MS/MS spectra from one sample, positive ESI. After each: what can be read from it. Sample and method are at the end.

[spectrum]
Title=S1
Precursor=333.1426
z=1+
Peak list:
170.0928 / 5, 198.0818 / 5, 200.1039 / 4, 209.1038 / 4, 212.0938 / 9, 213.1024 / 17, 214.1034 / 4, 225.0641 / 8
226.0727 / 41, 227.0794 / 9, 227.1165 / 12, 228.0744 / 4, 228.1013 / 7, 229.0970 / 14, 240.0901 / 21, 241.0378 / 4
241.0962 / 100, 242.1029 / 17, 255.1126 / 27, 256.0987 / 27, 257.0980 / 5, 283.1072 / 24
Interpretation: Ion C17H21N2O5+, likely [M+H]+ of C17H20N2O5; structure open. Eluted at 3.8 min.
Peak assignments: 213.1024 C13H13N2O+; 227.0794 C13H11N2O2+; 227.1165 C14H15N2O+; 228.1013 C14H14NO2+; 229.0970 C13H13N2O2+; 241.0962 C14H13N2O2+; 242.1029 C11H16NO5+; 255.1126 C15H15N2O2+; 283.1072 C16H15N2O3+

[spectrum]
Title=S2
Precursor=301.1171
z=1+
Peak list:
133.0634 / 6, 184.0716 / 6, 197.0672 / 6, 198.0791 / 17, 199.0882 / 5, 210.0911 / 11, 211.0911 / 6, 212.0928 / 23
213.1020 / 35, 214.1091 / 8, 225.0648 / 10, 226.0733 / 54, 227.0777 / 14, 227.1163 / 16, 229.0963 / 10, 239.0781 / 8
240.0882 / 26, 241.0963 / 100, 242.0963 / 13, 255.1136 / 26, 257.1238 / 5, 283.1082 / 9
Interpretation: Ion C16H17N2O4+, likely [M+H]+ of C16H16N2O4; structure open. Eluted at 3.7 min.
Peak assignments: 133.0634 C9H9O+; 210.0911 C14H12NO+; 213.1020 C13H13N2O+; 225.0648 C13H9N2O2+; 227.1163 C14H15N2O+; 229.0963 C13H13N2O2+; 239.0781 C14H11N2O2+; 241.0963 C14H13N2O2+; 255.1136 C15H15N2O2+; 283.1082 C16H15N2O3+

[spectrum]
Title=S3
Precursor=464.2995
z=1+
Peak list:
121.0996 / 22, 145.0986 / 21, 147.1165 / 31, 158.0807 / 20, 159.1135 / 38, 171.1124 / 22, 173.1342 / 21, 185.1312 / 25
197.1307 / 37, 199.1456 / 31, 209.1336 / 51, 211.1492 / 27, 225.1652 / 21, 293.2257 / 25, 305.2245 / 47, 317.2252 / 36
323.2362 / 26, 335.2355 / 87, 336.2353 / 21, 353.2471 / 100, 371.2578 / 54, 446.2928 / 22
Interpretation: Ion C26H42NO6+, likely [M+H]+ of C26H41NO6; structure open. Eluted at 3.7 min.
Peak assignments: 121.0996 C9H13+; 147.1165 C11H15+; 158.0807 C7H12NO3+; 185.1312 C14H17+; 197.1307 C15H17+; 199.1456 C15H19+; 305.2245 C23H29+; 317.2252 C24H29+; 323.2362 C23H31O+; 335.2355 C24H31O+; 336.2353 C16H34NO6+; 353.2471 C24H33O2+; 371.2578 C24H35O3+
Ranked candidates for C26H41NO6 [M+H]+: 10% CC(CCC(=O)NCC(=O)O)C1CCC2C3C(=O)CC4CC(O)CCC4(CO)C3CCC12C (in silico); 3% 7-oxo-glycodeoxycholate, CC(CCC(=O)NCC(=O)O)C1CCC2C3C(=O)CC4CC(O)CCC4(C)C3CC(O)C12C; 87% something else

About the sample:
Source given for the study: animalia
MS platform: maXis
Preparation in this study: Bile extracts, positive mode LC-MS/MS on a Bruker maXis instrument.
Material: bile
Method: positive mode LC-MS/MS, maXis
Title: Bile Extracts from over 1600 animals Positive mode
